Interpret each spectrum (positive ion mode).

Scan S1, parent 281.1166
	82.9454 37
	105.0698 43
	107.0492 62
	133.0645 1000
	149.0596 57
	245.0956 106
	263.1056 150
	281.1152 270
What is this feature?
Composition C18H17O3+; not identified further. Class: Furanoid lignans. RT = 3.6 min.
Fragment ions: m/z 105.0698 C8H9+ (C10H8O3 lost) | m/z 107.0492 C7H7O+ (C11H10O2 lost) | m/z 133.0645 C9H9O+ (C9H8O2 lost) | m/z 149.0596 C9H9O2+ (C9H8O lost) | m/z 245.0956 C18H13O+ (2 H2O lost) | m/z 263.1056 C18H15O2+ (H2O lost) | m/z 281.1152 C18H17O3+ precursor
Possible structures for C18H18O4 [M+H-H2O]+ (probability): Enterolactone, O=C1OCC(Cc2cccc(O)c2)C1Cc1cccc(O)c1 0.30 | other 0.70

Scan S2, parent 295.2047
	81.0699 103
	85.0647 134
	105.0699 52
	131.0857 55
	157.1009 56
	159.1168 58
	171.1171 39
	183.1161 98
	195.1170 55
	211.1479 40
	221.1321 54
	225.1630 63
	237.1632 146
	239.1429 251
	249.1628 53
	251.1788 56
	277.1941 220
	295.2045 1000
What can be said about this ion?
Composition C21H27O+; not identified further. RT = 3.6 min.
Fragment ions: m/z 81.0699 C6H9+ | m/z 85.0647 C5H9O+ | m/z 105.0699 C8H9+ (C13H18O lost) | m/z 131.0857 C10H11+ (C11H16O lost) | m/z 157.1009 C12H13+ (C9H14O lost) | m/z 159.1168 C12H15+ (C9H12O lost) | m/z 171.1171 C13H15+ (C8H12O lost) | m/z 183.1161 C14H15+ (C7H12O lost) | m/z 195.1170 C15H15+ (C6H12O lost) | m/z 211.1479 C16H19+ (C5H8O lost) | m/z 221.1321 C17H17+ (C4H10O lost) | m/z 225.1630 C17H21+ (C4H6O lost) | m/z 237.1632 C18H21+ (C3H6O lost) | m/z 239.1429 C17H19O+ (C4H8 lost) | m/z 249.1628 C19H21+ (C2H6O lost) | m/z 251.1788 C19H23+ (C2H4O lost) | m/z 277.1941 C21H25+ (H2O lost) | m/z 295.2045 C21H27O+ precursor

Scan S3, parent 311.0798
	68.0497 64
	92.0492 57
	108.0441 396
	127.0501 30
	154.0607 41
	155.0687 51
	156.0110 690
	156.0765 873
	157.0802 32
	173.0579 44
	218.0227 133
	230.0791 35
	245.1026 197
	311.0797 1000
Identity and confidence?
[M+H]+, C12H14N4O4S, COc1cc(NS(=O)(=O)c2ccc(N)cc2)nc(OC)n1, Sulfadimethoxine [level 2] The spectrum does not separate it from Sulfadoxine (COc1ncnc(NS(=O)(=O)c2ccc(N)cc2)c1OC). (Benzene and substituted derivatives). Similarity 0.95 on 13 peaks. RT = 3.6 min.
Fragment ions: m/z 92.0492 C6H6N+ | m/z 108.0441 C6H6NO+ | m/z 127.0501 C5H7N2O2+ (C7H8N2O2S lost) | m/z 154.0607 C6H8N3O2+ (C6H7NO2S lost) | m/z 156.0110 C6H6NO2S+ (C6H9N3O2 lost) | m/z 156.0765 C6H10N3O2+ (C6H5NO2S lost) | m/z 218.0227 C6H8N3O4S+ (C6H7N lost) | m/z 245.1026 C12H13N4O2+ (H2O2S lost) | m/z 311.0797 C12H15N4O4S+ precursor

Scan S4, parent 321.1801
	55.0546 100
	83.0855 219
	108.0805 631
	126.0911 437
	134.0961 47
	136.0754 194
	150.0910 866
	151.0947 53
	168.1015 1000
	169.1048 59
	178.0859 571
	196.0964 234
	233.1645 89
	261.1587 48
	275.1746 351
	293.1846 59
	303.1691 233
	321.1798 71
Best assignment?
Ion C17H25N2O4+, likely [M+H]+ of C17H24N2O4; structure open. RT = 3.6 min.
Fragment ions: m/z 55.0546 C4H7+ | m/z 83.0855 C6H11+ | m/z 108.0805 C7H10N+ | m/z 126.0911 C7H12NO+ (C10H13NO3 lost) | m/z 134.0961 C9H12N+ (C8H13NO4 lost) | m/z 136.0754 C8H10NO+ (C9H15NO3 lost) | m/z 150.0910 C9H12NO+ (C8H13NO3 lost) | m/z 168.1015 C9H14NO2+ (C8H11NO2 lost) | m/z 178.0859 C10H12NO2+ (C7H13NO2 lost) | m/z 196.0964 C10H14NO3+ (C7H11NO lost) | m/z 233.1645 C14H21N2O+ (C3H4O3 lost) | m/z 261.1587 C15H21N2O2+ (C2H4O2 lost) | m/z 275.1746 C16H23N2O2+ (CH2O2 lost) | m/z 293.1846 C16H25N2O3+ (CO lost) | m/z 303.1691 C17H23N2O3+ (H2O lost) | m/z 321.1798 C17H25N2O4+ precursor

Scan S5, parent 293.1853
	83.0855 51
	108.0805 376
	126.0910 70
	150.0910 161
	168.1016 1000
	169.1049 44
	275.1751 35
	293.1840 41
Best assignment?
Composition C16H25N2O3+; not identified further. RT = 3.7 min.
Fragment ions: m/z 83.0855 C6H11+ | m/z 108.0805 C7H10N+ (C9H15NO3 lost) | m/z 126.0910 C7H12NO+ (C9H13NO2 lost) | m/z 150.0910 C9H12NO+ (C7H13NO2 lost) | m/z 168.1016 C9H14NO2+ (C7H11NO lost) | m/z 293.1840 C16H25N2O3+ precursor

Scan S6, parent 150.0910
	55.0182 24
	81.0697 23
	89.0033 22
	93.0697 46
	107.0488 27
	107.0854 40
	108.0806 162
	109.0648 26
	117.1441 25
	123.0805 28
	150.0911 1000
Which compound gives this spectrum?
Composition C9H12NO+; not identified further. RT = 3.7 min.
Fragment ions: m/z 55.0182 C3H3O+ (C6H9N lost) | m/z 81.0697 C6H9+ (C3H3NO lost) | m/z 93.0697 C7H9+ (C2H3NO lost) | m/z 107.0488 C7H7O+ (C2H5N lost) | m/z 107.0854 C8H11+ (HNCO lost) | m/z 108.0806 C7H10N+ (C2H2O lost) | m/z 109.0648 C7H9O+ (C2H3N lost) | m/z 123.0805 C8H11O+ (HCN lost) | m/z 150.0911 C9H12NO+ precursor

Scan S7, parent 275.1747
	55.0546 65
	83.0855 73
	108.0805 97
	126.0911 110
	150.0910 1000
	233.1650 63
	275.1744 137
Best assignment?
Best ion formula, uncertain: C16H23N2O2+. RT = 3.7 min.
Fragment ions: m/z 55.0546 C4H7+ | m/z 83.0855 C6H11+ (C10H12N2O2 lost) | m/z 108.0805 C7H10N+ (C9H13NO2 lost) | m/z 126.0911 C7H12NO+ (C9H11NO lost) | m/z 150.0910 C9H12NO+ (C7H11NO lost) | m/z 233.1650 C14H21N2O+ (C2H2O lost) | m/z 275.1744 C16H23N2O2+ precursor

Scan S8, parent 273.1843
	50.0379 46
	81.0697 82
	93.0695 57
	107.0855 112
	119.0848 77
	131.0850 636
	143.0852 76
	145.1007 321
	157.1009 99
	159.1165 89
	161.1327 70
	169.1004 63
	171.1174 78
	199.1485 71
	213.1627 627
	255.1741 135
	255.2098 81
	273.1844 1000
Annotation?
Composition C18H25O2+; not identified further. RT = 3.7 min.
Fragment ions: m/z 81.0697 C6H9+ (C12H16O2 lost) | m/z 93.0695 C7H9+ (C11H16O2 lost) | m/z 107.0855 C8H11+ (C10H14O2 lost) | m/z 119.0848 C9H11+ (C9H14O2 lost) | m/z 131.0850 C10H11+ (C8H14O2 lost) | m/z 143.0852 C11H11+ (C7H14O2 lost) | m/z 145.1007 C11H13+ (C7H12O2 lost) | m/z 157.1009 C12H13+ (C6H12O2 lost) | m/z 159.1165 C12H15+ (C6H10O2 lost) | m/z 161.1327 C12H17+ (C6H8O2 lost) | m/z 169.1004 C13H13+ (C5H12O2 lost) | m/z 171.1174 C13H15+ (C5H10O2 lost) | m/z 199.1485 C15H19+ (C3H6O2 lost) | m/z 213.1627 C16H21+ (C2H4O2 lost) | m/z 255.1741 C18H23O+ (H2O lost) | m/z 273.1844 C18H25O2+ precursor

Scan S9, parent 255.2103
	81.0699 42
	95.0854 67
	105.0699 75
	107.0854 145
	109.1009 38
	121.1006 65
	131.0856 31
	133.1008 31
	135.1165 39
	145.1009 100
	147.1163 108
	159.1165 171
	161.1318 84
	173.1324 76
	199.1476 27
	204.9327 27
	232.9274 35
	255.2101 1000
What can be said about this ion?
Composition C19H27+; not identified further. Class: Steroids and steroid derivatives. RT = 3.7 min.
Fragment ions: m/z 81.0699 C6H9+ (C13H18 lost) | m/z 95.0854 C7H11+ (C12H16 lost) | m/z 105.0699 C8H9+ (C11H18 lost) | m/z 107.0854 C8H11+ (C11H16 lost) | m/z 109.1009 C8H13+ (C11H14 lost) | m/z 121.1006 C9H13+ (C10H14 lost) | m/z 131.0856 C10H11+ (C9H16 lost) | m/z 133.1008 C10H13+ (C9H14 lost) | m/z 135.1165 C10H15+ (C9H12 lost) | m/z 145.1009 C11H13+ (C8H14 lost) | m/z 147.1163 C11H15+ (C8H12 lost) | m/z 159.1165 C12H15+ (C7H12 lost) | m/z 161.1318 C12H17+ (C7H10 lost) | m/z 173.1324 C13H17+ (C6H10 lost) | m/z 199.1476 C15H19+ (C4H8 lost) | m/z 255.2101 C19H27+ precursor
Possible structures for C19H30O2 [M+H-2H2O]+ (probability): CC12C=CCC1C1C(O)CC3CC(O)CCC3(C)C1CC2 0.10 | other 0.90

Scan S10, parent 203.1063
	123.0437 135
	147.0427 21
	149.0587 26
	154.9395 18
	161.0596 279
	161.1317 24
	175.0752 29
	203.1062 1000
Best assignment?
Composition C13H15O2+; not identified further. RT = 3.7 min.
Fragment ions: m/z 123.0437 C7H7O2+ (C6H8 lost) | m/z 149.0587 C9H9O2+ (C4H6 lost) | m/z 161.0596 C10H9O2+ (C3H6 lost) | m/z 175.0752 C11H11O2+ (C2H4 lost) | m/z 203.1062 C13H15O2+ precursor
Possible structures for C13H16O3 [M+H-H2O]+ (probability): spiro[3,4-dihydrochromene-2,1'-cyclopentane]-4,7-diol, Oc1ccc2c(c1)OC1(CCCC1)CC2O 0.10 | other 0.90

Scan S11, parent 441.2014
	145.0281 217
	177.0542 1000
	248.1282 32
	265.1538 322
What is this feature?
Formula C24H28N2O6, ion [M+H]+. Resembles Diferuloyl putrescine (Oc1ccc(C=CC(=O)NCCCCNC(=O)C=Cc2ccc(O)c(OC)c2)cc1OC) but not peak for peak; possibly an isomer. Compound class: Benzenoids / Phenols. RT = 3.8 min.
Fragment ions: m/z 145.0281 C9H5O2+ | m/z 177.0542 C10H9O3+ | m/z 248.1282 C14H18NO3+ (C10H11NO3 lost) | m/z 265.1538 C14H21N2O3+ (C10H8O3 lost)

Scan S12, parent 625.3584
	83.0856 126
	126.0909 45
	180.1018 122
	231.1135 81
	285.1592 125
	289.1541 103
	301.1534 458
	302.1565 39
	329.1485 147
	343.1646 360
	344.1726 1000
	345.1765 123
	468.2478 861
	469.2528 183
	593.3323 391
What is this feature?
Ion C34H49N4O7+, likely [M+H]+ of C34H48N4O7; structure open. Class: Tetrapyrroles and derivatives. RT = 3.8 min.
Fragment ions: m/z 83.0856 C6H11+ | m/z 126.0909 C7H12NO+ | m/z 180.1018 C10H14NO2+ | m/z 285.1592 C17H21N2O2+ | m/z 289.1541 C16H21N2O3+ | m/z 301.1534 C17H21N2O3+ | m/z 329.1485 C18H21N2O4+ | m/z 343.1646 C19H23N2O4+ | m/z 344.1726 C19H24N2O4+• | m/z 468.2478 C26H34N3O5+ (C8H15NO2 lost) | m/z 593.3323 C33H45N4O6+ (CH4O lost)

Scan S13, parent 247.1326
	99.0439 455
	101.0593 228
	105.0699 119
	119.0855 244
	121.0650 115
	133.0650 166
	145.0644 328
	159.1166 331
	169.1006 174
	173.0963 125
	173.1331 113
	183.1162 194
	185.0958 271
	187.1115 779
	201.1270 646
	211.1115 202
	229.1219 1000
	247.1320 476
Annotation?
Composition C15H19O3+; not identified further. RT = 4.0 min.
Fragment ions: m/z 99.0439 C5H7O2+ (C10H12O lost) | m/z 101.0593 C5H9O2+ (C10H10O lost) | m/z 105.0699 C8H9+ (C7H10O3 lost) | m/z 119.0855 C9H11+ (C6H8O3 lost) | m/z 121.0650 C8H9O+ (C7H10O2 lost) | m/z 133.0650 C9H9O+ (C6H10O2 lost) | m/z 145.0644 C10H9O+ (C5H10O2 lost) | m/z 159.1166 C12H15+ (C3H4O3 lost) | m/z 169.1006 C13H13+ (C2H6O3 lost) | m/z 173.0963 C12H13O+ (C3H6O2 lost) | m/z 173.1331 C13H17+ (C2H2O3 lost) | m/z 183.1162 C14H15+ (CH2O2 + H2O lost) | m/z 185.0958 C13H13O+ (C2H6O2 lost) | m/z 187.1115 C13H15O+ (C2H4O2 lost) | m/z 201.1270 C14H17O+ (CH2O2 lost) | m/z 211.1115 C15H15O+ (2 H2O lost) | m/z 229.1219 C15H17O2+ (H2O lost) | m/z 247.1320 C15H19O3+ precursor

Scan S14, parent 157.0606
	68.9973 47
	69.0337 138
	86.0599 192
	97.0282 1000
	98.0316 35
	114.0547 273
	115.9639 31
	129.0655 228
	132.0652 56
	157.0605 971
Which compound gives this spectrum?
Composition C6H9N2O3+; not identified further. Class: Diazines. Possibly formed in the source. RT = 4.0 min.
Fragment ions: m/z 68.9973 C3HO2+ (C3H8N2O lost) | m/z 69.0337 C4H5O+ (C2H4N2O2 lost) | m/z 86.0599 C4H8NO+ (C2HNO2 lost) | m/z 97.0282 C5H5O2+ (CH4N2O lost) | m/z 114.0547 C5H8NO2+ (HNCO lost) | m/z 129.0655 C5H9N2O2+ (CO lost) | m/z 157.0605 C6H9N2O3+ precursor

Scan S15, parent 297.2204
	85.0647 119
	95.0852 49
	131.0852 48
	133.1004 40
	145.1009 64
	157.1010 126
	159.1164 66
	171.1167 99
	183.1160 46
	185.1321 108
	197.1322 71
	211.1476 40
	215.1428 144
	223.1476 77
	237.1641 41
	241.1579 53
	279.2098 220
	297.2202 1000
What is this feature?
Composition C21H29O+; not identified further. RT = 4.0 min.
Fragment ions: m/z 85.0647 C5H9O+ | m/z 95.0852 C7H11+ | m/z 131.0852 C10H11+ (C11H18O lost) | m/z 133.1004 C10H13+ (C11H16O lost) | m/z 145.1009 C11H13+ (C10H16O lost) | m/z 157.1010 C12H13+ (C9H16O lost) | m/z 159.1164 C12H15+ (C9H14O lost) | m/z 171.1167 C13H15+ (C8H14O lost) | m/z 183.1160 C14H15+ (C7H14O lost) | m/z 185.1321 C14H17+ (C7H12O lost) | m/z 197.1322 C15H17+ (C6H12O lost) | m/z 211.1476 C16H19+ (C5H10O lost) | m/z 215.1428 C15H19O+ (C6H10 lost) | m/z 223.1476 C17H19+ (C4H10O lost) | m/z 237.1641 C18H21+ (C3H8O lost) | m/z 241.1579 C17H21O+ (C4H8 lost) | m/z 279.2098 C21H27+ (H2O lost) | m/z 297.2202 C21H29O+ precursor

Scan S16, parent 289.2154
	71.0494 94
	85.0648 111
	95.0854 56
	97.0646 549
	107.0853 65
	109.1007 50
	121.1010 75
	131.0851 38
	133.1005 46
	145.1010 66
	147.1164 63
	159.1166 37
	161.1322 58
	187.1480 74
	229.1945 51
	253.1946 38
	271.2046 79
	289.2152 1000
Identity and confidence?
Composition C19H29O2+; not identified further. RT = 4.1 min.
Fragment ions: m/z 71.0494 C4H7O+ | m/z 85.0648 C5H9O+ | m/z 95.0854 C7H11+ (C12H18O2 lost) | m/z 97.0646 C6H9O+ (C13H20O lost) | m/z 107.0853 C8H11+ (C11H18O2 lost) | m/z 109.1007 C8H13+ (C11H16O2 lost) | m/z 121.1010 C9H13+ (C10H16O2 lost) | m/z 131.0851 C10H11+ (C9H18O2 lost) | m/z 133.1005 C10H13+ (C9H16O2 lost) | m/z 145.1010 C11H13+ (C8H16O2 lost) | m/z 147.1164 C11H15+ (C8H14O2 lost) | m/z 159.1166 C12H15+ (C7H14O2 lost) | m/z 161.1322 C12H17+ (C7H12O2 lost) | m/z 187.1480 C14H19+ (C5H10O2 lost) | m/z 229.1945 C17H25+ (C2H4O2 lost) | m/z 253.1946 C19H25+ (2 H2O lost) | m/z 271.2046 C19H27O+ (H2O lost) | m/z 289.2152 C19H29O2+ precursor

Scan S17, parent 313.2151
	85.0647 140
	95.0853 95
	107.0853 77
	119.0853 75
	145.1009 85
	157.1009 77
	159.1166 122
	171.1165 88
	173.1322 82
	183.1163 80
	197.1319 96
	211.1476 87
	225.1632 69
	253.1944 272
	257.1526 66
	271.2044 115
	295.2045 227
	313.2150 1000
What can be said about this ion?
Composition C21H29O2+; not identified further. RT = 4.1 min.
Fragment ions: m/z 85.0647 C5H9O+ | m/z 95.0853 C7H11+ | m/z 107.0853 C8H11+ | m/z 119.0853 C9H11+ (C12H18O2 lost) | m/z 145.1009 C11H13+ (C10H16O2 lost) | m/z 157.1009 C12H13+ (C9H16O2 lost) | m/z 159.1166 C12H15+ (C9H14O2 lost) | m/z 171.1165 C13H15+ (C8H14O2 lost) | m/z 173.1322 C13H17+ (C8H12O2 lost) | m/z 183.1163 C14H15+ (C7H14O2 lost) | m/z 197.1319 C15H17+ (C6H12O2 lost) | m/z 211.1476 C16H19+ (C5H10O2 lost) | m/z 225.1632 C17H21+ (C4H8O2 lost) | m/z 253.1944 C19H25+ (C2H4O2 lost) | m/z 257.1526 C17H21O2+ (C4H8 lost) | m/z 271.2044 C19H27O+ (C2H2O lost) | m/z 295.2045 C21H27O+ (H2O lost) | m/z 313.2150 C21H29O2+ precursor

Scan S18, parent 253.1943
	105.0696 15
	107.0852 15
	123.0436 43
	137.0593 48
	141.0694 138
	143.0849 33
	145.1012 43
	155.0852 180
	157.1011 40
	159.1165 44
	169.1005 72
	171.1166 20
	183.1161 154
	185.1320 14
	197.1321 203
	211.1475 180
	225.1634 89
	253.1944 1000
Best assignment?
Composition C19H25+; not identified further. RT = 4.1 min.
Fragment ions: m/z 105.0696 C8H9+ (C11H16 lost) | m/z 107.0852 C8H11+ (C11H14 lost) | m/z 141.0694 C11H9+ (C8H16 lost) | m/z 143.0849 C11H11+ (C8H14 lost) | m/z 145.1012 C11H13+ (C8H12 lost) | m/z 155.0852 C12H11+ (C7H14 lost) | m/z 157.1011 C12H13+ (C7H12 lost) | m/z 159.1165 C12H15+ (C7H10 lost) | m/z 169.1005 C13H13+ (C6H12 lost) | m/z 171.1166 C13H15+ (C6H10 lost) | m/z 183.1161 C14H15+ (C5H10 lost) | m/z 185.1320 C14H17+ (C5H8 lost) | m/z 197.1321 C15H17+ (C4H8 lost) | m/z 211.1475 C16H19+ (C3H6 lost) | m/z 225.1634 C17H21+ (C2H4 lost) | m/z 253.1944 C19H25+ precursor

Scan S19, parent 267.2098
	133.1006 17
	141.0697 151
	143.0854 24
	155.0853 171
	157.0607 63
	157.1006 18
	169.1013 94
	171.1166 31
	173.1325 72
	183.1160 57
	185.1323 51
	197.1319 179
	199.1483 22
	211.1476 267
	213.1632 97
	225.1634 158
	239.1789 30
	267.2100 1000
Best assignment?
Composition C20H27+; not identified further. RT = 4.1 min.
Fragment ions: m/z 133.1006 C10H13+ (C10H14 lost) | m/z 141.0697 C11H9+ (C9H18 lost) | m/z 143.0854 C11H11+ (C9H16 lost) | m/z 155.0853 C12H11+ (C8H16 lost) | m/z 157.1006 C12H13+ (C8H14 lost) | m/z 169.1013 C13H13+ (C7H14 lost) | m/z 171.1166 C13H15+ (C7H12 lost) | m/z 173.1325 C13H17+ (C7H10 lost) | m/z 183.1160 C14H15+ (C6H12 lost) | m/z 185.1323 C14H17+ (C6H10 lost) | m/z 197.1319 C15H17+ (C5H10 lost) | m/z 199.1483 C15H19+ (C5H8 lost) | m/z 211.1476 C16H19+ (C4H8 lost) | m/z 213.1632 C16H21+ (C4H6 lost) | m/z 225.1634 C17H21+ (C3H6 lost) | m/z 239.1789 C18H23+ (C2H4 lost) | m/z 267.2100 C20H27+ precursor
Possible structures for C20H28O [M+H-H2O]+ (probability): Dehydroabietal, CC(C)c1ccc2c(c1)CCC1C(C)(C=O)CCCC21C 0.16 | CC(C)c1ccc2c(c1)C=CC1C2(C)CCC(O)C1(C)C 0.04 | other 0.80

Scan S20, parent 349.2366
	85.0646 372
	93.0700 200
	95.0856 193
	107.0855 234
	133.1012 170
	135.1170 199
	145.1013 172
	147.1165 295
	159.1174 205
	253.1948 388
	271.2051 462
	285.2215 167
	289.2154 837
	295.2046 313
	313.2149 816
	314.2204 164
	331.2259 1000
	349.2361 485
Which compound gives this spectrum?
Ion C21H33O4+, likely [M+H]+ of C21H32O4; structure open. Class: Steroids and steroid derivatives. RT = 4.1 min.
Fragment ions: m/z 85.0646 C5H9O+ | m/z 93.0700 C7H9+ | m/z 95.0856 C7H11+ | m/z 107.0855 C8H11+ | m/z 133.1012 C10H13+ | m/z 135.1170 C10H15+ | m/z 145.1013 C11H13+ | m/z 147.1165 C11H15+ | m/z 159.1174 C12H15+ (C9H18O4 lost) | m/z 253.1948 C19H25+ (C2H8O4 lost) | m/z 271.2051 C19H27O+ (C2H6O3 lost) | m/z 285.2215 C20H29O+ (CH2O2 + H2O lost) | m/z 289.2154 C19H29O2+ (C2H4O2 lost) | m/z 295.2046 C21H27O+ (3 H2O lost) | m/z 313.2149 C21H29O2+ (2 H2O lost) | m/z 331.2259 C21H31O3+ (H2O lost) | m/z 349.2361 C21H33O4+ precursor
Possible structures for C21H32O4 [M+H]+ (probability): CC(=O)C1(O)CCC2C3CCC4CC(O)CCC4(C)C3C(=O)CC21C 0.35 | CC(=O)C1CCC2C3CCC4CC(O)C(O)CC4(C)C3C(=O)CC12C 0.09 | Alfadolone, CC12CC(=O)C3C(CCC4CC(O)CCC43C)C1CCC2C(=O)CO 0.08 | CC(=O)C1CCC2C3CCC4CC(=O)C(O)(O)CC4(C)C3CCC12C 0.04 | CC(=O)C1CCC2C3CCC4CC5(O)CCC4(C)C3(O5)C(O)CC12C 0.03 | other 0.41

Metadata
Species: Rattus
Instrument: Q Exactive
Preparation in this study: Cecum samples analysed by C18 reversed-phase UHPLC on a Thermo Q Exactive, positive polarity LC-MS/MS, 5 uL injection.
Material: cecum
Method: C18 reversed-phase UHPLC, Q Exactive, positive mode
Study: SEED - Rat Cecum
